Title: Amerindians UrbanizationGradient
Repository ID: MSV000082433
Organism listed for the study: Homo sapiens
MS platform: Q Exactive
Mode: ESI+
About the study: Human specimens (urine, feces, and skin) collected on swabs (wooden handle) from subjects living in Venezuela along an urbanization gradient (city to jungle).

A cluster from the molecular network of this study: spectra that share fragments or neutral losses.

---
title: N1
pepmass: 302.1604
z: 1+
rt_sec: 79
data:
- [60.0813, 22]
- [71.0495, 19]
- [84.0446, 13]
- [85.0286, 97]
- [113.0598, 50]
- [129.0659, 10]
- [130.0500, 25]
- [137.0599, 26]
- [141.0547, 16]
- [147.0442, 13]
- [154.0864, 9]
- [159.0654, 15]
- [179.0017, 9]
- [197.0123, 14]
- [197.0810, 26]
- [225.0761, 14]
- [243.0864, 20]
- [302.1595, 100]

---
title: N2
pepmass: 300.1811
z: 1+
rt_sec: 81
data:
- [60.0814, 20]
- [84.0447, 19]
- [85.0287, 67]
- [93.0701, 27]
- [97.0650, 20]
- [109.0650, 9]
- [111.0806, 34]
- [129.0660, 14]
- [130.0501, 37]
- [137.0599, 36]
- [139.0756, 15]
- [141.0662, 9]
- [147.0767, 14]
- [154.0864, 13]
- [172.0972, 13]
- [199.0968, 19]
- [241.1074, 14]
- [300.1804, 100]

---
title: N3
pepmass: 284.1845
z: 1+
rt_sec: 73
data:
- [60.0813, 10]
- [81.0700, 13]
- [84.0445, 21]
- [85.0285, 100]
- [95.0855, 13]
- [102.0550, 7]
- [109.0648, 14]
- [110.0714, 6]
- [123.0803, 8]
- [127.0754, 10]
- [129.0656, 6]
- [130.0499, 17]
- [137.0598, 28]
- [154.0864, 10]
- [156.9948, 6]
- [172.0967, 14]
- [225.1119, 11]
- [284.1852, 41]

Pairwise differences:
N1 vs N2: delta m/z 1.9793, +O -CH2
N2 vs N3: delta m/z 15.9966, +O

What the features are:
N1: Peaks explained: 113.0598 C6H9O2+, 85.0286 C4H5O2+. Fragments are those of a acylcarnitine. Mass fits CAR 7:2;O2, C14H23NO6, as [M+H]+. The places of the oxygens and of any double bond are not determined.
N2: Fragments are those of a acylcarnitine. Mass fits CAR 8:2;O, C15H25NO5, as [M+H]+. Only the carbons, unsaturation and extra oxygens of the chain are known.
N3: CAR 8:2, C15H25NO4, [M+H]+; acylcarnitine by its class-specific fragments.
